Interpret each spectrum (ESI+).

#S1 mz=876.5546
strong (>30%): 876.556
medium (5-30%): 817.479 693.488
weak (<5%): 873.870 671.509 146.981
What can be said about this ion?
Likely formula C50H80NO8P ([M+Na]+, ion C50H80NNaO8P+). Likely class: Glycerophospholipids. Elutes at 5.7 min.
Annotated peaks: 146.981 C2H5NaO4P+; 817.479 C47H71NaO8P+ (loss of C3H9N); 876.556 C50H80NNaO8P+ precursor

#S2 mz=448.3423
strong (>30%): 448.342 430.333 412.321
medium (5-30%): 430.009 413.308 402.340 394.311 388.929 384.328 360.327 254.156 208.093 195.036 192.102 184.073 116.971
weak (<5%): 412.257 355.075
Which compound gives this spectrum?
Composition C27H46NO4+; not identified further. Elutes at 3.4 min.
Annotated peaks: 192.102 C11H14NO2+; 360.327 C24H42NO+ (loss of C3H4O3); 384.328 C26H42NO+ (loss of CH2O2 + H2O); 394.311 C27H40NO+ (loss of 3 H2O); 402.340 C26H44NO2+ (loss of CH2O2); 412.321 C27H42NO2+ (loss of 2 H2O); 413.308 C27H41O3+ (loss of H2O + NH3); 430.333 C27H44NO3+ (loss of H2O); 448.342 C27H46NO4+ precursor

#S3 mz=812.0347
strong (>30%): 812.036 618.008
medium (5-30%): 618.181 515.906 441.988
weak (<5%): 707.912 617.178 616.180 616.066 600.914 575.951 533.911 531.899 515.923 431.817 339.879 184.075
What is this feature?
No annotation. Elutes at 5.4 min.

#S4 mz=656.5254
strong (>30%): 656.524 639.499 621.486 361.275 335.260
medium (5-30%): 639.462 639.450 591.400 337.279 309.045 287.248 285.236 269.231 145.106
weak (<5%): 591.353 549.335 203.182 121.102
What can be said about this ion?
Composition C41H70NO5+; not identified further. Likely class: Glycerolipids. Elutes at 6.9 min.
Annotated peaks: 121.102 C9H13+; 335.260 C21H35O3+; 337.279 C24H35N+•; 361.275 C23H37O3+; 621.486 C41H65O4+ (loss of H2O + NH3); 639.499 C41H67O5+ (loss of NH3); 656.524 C41H70NO5+ precursor

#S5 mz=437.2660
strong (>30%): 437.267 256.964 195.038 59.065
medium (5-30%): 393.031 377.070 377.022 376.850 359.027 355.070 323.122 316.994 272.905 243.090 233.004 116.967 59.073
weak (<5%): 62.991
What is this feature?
Not annotated. Elutes at 3.0 min.

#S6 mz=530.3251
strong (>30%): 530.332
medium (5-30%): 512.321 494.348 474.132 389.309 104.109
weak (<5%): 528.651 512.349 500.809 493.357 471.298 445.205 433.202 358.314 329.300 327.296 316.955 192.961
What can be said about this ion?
LPE 22:4, C27H48NO7P, [M+H]+; lysophosphatidylethanolamine by its class-specific fragments. Elutes at 1.9 min.

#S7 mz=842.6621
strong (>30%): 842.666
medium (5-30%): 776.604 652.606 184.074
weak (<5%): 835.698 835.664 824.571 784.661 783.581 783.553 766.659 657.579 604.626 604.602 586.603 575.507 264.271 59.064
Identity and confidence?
PC 40:2, C48H92NO8P, [M+H]+; phosphatidylcholine by its class-specific fragments. Elutes at 7.9 min.
Annotated peaks: 184.074 C5H15NO4P+; 575.507 C37H67O4+; 604.602 C40H78NO2+; 784.661 C46H91NO6P+ (loss of C2H2O2); 842.666 C48H93NO8P+ precursor

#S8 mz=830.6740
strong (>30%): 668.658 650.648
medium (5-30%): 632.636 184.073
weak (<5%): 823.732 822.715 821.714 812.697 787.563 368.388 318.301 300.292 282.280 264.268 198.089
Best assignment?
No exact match. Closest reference: HexCer 42:1;O4 ([M+H]+ 844.6872), shifted by -14.0157 (-CH2). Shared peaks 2, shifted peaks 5. Likely C47H91NO10, observed as [M+H]+. Reads as one CH2 fewer (demethylated form or lower homolog). The scaffold is a hypothesis. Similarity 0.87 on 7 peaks. Elutes at 8.1 min.
Annotated peaks: 282.280 C18H36NO+; 300.292 C18H38NO2+; 650.648 C42H84NO3+

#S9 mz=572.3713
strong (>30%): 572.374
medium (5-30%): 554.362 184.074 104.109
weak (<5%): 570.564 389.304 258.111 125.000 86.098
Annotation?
lysophosphatidylcholine; LPC 22:4; C30H54NO7P; [M+H]+. The chain is known only by its carbons and double bonds. Elutes at 1.8 min.
Annotated peaks: 125.000 C2H6O4P+; 184.074 C5H15NO4P+; 554.362 C30H53NO6P+ (loss of H2O); 572.374 C30H55NO7P+ precursor

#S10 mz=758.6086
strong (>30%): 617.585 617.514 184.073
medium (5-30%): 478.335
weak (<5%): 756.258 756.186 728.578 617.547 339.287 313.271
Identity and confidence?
Composition C43H85NO7P+; not identified further. Likely class: Glycerophospholipids. Elutes at 8.0 min.
Annotated peaks: 184.073 C5H15NO4P+; 617.585 C41H77O3+

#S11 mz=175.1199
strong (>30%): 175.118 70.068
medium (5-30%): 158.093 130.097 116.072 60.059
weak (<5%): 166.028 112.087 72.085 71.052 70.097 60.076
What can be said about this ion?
C6H14N4O2, seen as [M+H]+. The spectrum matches Arginine, O=C(O)C(N)CCCNC(=N)N (MSI level 2). A positional isomer or stereoisomer could give the same spectrum. Class: Organic acids and derivatives > Carboxylic acids and derivatives. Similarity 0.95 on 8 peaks. Elutes at 0.5 min.
Annotated peaks: 112.087 C5H10N3+ (loss of CH5NO2); 116.072 C5H10NO2+ (loss of CH5N3); 130.097 C5H12N3O+ (loss of CH3NO); 158.093 C6H12N3O2+ (loss of NH3); 175.118 C6H15N4O2+ precursor

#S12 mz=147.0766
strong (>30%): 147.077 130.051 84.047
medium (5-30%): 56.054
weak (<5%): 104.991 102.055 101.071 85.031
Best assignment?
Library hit: Glutamine; C5H10N2O3; [M+H]+; N=C(O)CCC(N)C(=O)O. Isomers are not excluded. Compound class: Organic acids and derivatives > Carboxylic acids and derivatives. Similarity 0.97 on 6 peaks. Elutes at 0.4 min.
Annotated peaks: 101.071 C4H9N2O+ (loss of CH2O2); 102.055 C4H8NO2+ (loss of CH3NO); 130.051 C5H8NO3+ (loss of NH3); 147.077 C5H11N2O3+ precursor

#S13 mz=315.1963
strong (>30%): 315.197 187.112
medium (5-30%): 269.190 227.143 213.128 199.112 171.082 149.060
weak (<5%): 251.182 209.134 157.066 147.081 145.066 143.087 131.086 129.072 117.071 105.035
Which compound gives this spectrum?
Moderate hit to 1,4a-dimethyl-9-oxo-7-propan-2-yl-3,4,10,10a-tetrahydro-2H-phenanthrene-1-carboxylic acid, CC(C)c1ccc2c(c1)C(=O)CC1C(C)(C(=O)O)CCCC21C; C20H26O3 as [M+H]+. The formula is firmer than the structure. Class: Lipids and lipid-like molecules / Prenol lipids. Elutes at 0.7 min.
Annotated peaks: 117.071 C9H9+; 131.086 C10H11+; 143.087 C11H11+; 145.066 C10H9O+; 147.081 C10H11O+; 157.066 C11H9O+; 171.082 C12H11O+; 187.112 C13H15O+; 199.112 C14H15O+; 209.134 C16H17+; 213.128 C15H17O+; 227.143 C16H19O+ (loss of C4H8O2); 269.190 C19H25O+ (loss of CH2O2); 315.197 C20H27O3+ precursor

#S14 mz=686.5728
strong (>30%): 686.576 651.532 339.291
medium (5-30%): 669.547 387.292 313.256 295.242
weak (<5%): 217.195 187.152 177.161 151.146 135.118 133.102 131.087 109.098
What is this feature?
[M+NH4]+ of DG 18:1_22:5, C43H72O5 (rule-based lipid annotation). Double-bond positions are not determined. Elutes at 7.9 min.
Annotated peaks: 295.242 C22H31+; 339.291 C21H39O3+; 387.292 C25H39O3+; 669.547 C43H73O5+ (loss of NH3); 686.576 C43H76NO5+ precursor

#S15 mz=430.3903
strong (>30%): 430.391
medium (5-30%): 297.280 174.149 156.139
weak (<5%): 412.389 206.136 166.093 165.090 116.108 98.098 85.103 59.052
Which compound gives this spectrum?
Likely formula C25H51NO4 ([M+H]+, ion C25H52NO4+). Likely class: Fatty Acyls. Elutes at 4.1 min.
Ranked candidates for C25H51NO4 [M+H]+: CCCCCCCCCCCCCCCC(=O)OC(C)CN(CC(C)O)CC(C)O (in silico), p=0.17; something else, p=0.83
Annotated peaks: 98.098 C6H12N+; 116.108 C6H14NO+; 156.139 C9H18NO+; 174.149 C9H20NO2+; 297.280 C19H37O2+; 430.391 C25H52NO4+ precursor

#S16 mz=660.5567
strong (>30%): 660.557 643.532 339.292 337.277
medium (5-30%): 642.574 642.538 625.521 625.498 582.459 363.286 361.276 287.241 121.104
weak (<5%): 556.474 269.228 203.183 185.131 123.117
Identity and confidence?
Composition C41H74NO5+; not identified further. Likely class: Glycerolipids. Elutes at 7.5 min.
Annotated peaks: 123.117 C9H15+; 269.228 C20H29+; 337.277 C24H35N+•; 339.292 C21H39O3+; 361.276 C23H37O3+; 556.474 C36H62NO3+; 625.521 C41H69O4+ (loss of H2O + NH3); 643.532 C41H71O5+ (loss of NH3); 660.557 C41H74NO5+ precursor

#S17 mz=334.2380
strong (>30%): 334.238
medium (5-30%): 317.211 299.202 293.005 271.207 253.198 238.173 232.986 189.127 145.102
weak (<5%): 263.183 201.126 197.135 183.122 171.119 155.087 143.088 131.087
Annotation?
Likely formula C20H28O3 ([M+NH4]+, ion C20H32NO3+). Elutes at 0.6 min.
Ranked candidates for C20H28O3 [M+NH4]+: CC(C)(O)c1ccc2c(c1)CCC1C(C)(C(=O)O)CCCC21C, p=0.11; CC(C)c1ccc2c(c1)C(O)CC1C(C)(C(=O)O)CCCC21C, p=0.03; something else, p=0.86
Annotated peaks: 145.102 C11H13+; 155.087 C12H11+; 189.127 C13H17O+; 238.173 C18H22+•; 271.207 C19H27O+ (loss of CH5NO2); 299.202 C20H27O2+ (loss of H2O + NH3); 317.211 C20H29O3+ (loss of NH3); 334.238 C20H32NO3+ precursor

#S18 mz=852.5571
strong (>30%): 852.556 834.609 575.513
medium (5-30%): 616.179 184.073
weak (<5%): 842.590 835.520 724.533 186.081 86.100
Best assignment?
Fragments are those of a phosphatidylcholine. Mass fits PC 42:11, C50H78NO8P, as [M+H]+. Only the total of carbons and double bonds is known. Elutes at 5.3 min.
Annotated peaks: 184.073 C5H15NO4P+; 852.556 C50H79NO8P+ precursor

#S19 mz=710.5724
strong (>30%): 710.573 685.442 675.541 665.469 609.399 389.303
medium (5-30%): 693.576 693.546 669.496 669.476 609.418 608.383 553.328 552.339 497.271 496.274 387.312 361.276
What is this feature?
Level 3: DG 20:4_22:4 | C45H72O5 | [M+NH4]+. Chain lengths come from the fragments; sn-positions and double-bond positions are open. Elutes at 7.6 min.
Annotated peaks: 361.276 C23H37O3+; 387.312 C22H43O5+; 693.546 C45H73O5+ (loss of NH3); 710.573 C45H76NO5+ precursor

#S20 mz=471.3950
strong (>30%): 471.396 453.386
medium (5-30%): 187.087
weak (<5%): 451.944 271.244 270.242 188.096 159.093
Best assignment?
Tentative composition C30H51N2O2+. Elutes at 4.6 min.
Annotated peaks: 187.087 C11H11N2O+; 271.244 C20H31+; 453.386 C30H49N2O+ (loss of H2O); 471.396 C30H51N2O2+ precursor

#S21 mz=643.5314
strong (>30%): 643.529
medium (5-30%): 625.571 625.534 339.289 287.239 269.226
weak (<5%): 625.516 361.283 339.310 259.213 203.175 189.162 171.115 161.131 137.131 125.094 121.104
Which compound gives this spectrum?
Likely formula C41H70O5 ([M+H]+, ion C41H71O5+). Likely class: Glycerolipids. Elutes at 7.7 min.
Annotated peaks: 269.226 C20H29+; 287.239 C20H31O+; 339.289 C21H39O3+; 643.529 C41H71O5+ precursor

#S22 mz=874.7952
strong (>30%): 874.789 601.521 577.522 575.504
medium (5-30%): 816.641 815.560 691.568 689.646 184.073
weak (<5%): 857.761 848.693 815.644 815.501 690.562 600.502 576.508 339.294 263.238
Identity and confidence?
Likely formula C55H100O6 ([M+NH4]+, ion C55H104NO6+). Likely class: Glycerolipids. Elutes at 7.4 min.
Annotated peaks: 184.073 C9H12O4+•; 575.504 C37H67O4+; 577.522 C37H69O4+; 601.521 C39H69O4+; 689.646 C45H85O4+; 857.761 C55H101O6+ (loss of NH3); 874.789 C55H104NO6+ precursor

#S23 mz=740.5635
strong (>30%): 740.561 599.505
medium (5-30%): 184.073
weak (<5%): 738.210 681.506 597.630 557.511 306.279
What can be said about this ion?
Composition C42H79NO7P+; not identified further. Elutes at 6.0 min.
Annotated peaks: 184.073 C9H12O4+•; 557.511 C41H65+; 599.505 C39H67O4+; 740.561 C42H79NO7P+ precursor

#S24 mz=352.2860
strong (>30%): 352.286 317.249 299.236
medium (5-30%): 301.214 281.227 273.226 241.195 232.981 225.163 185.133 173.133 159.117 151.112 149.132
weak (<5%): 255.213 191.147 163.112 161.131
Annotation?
Composition C21H38NO3+; not identified further. Likely class: Steroids and steroid derivatives. Elutes at 0.9 min.
Annotated peaks: 149.132 C11H17+; 151.112 C10H15O+; 159.117 C12H15+; 163.112 C11H15O+; 173.133 C13H17+; 185.133 C14H17+; 241.195 C18H25+; 281.227 C21H29+ (loss of H9NO3); 299.236 C21H31O+ (loss of 2 H2O + NH3); 317.249 C21H33O2+ (loss of H2O + NH3); 352.286 C21H38NO3+ precursor

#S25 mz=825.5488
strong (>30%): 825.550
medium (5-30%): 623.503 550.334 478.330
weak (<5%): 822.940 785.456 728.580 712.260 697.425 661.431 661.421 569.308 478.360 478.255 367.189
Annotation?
No confident match or formula. Elutes at 6.1 min.

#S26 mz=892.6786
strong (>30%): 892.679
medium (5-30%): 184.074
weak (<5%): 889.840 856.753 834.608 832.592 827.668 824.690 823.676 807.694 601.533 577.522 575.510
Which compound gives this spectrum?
phosphatidylcholine; PC 44:5; C52H94NO8P; [M+H]+. Elutes at 8.0 min.
Annotated peaks: 184.074 C5H15NO4P+; 577.522 C37H69O4+; 601.533 C36H74O4P+; 892.679 C52H95NO8P+ precursor

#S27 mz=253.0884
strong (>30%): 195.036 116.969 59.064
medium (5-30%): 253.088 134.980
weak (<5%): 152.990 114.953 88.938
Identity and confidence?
Unassigned. Elutes at 5.1 min.

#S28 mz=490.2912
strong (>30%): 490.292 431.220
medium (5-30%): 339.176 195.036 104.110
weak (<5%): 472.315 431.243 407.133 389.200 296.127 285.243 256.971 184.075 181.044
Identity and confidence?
Lipid LPC 14:0 (C22H46NO7P, [M+Na]+); chains and positions are not fixed. Elutes at 1.1 min.
Annotated peaks: 431.220 C19H37NaO7P+ (loss of C3H9N); 490.292 C22H46NNaO7P+ precursor

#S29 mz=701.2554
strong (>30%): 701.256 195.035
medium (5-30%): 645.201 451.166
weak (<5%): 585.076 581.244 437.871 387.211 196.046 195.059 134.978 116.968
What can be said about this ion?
Level 4: C36H39F3N2O7S | [M+H]+. Elutes at 0.9 min.

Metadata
Organism listed for the study: Homo sapiens/Rattus norvegicus
Method: QTOF positive mode
Dataset: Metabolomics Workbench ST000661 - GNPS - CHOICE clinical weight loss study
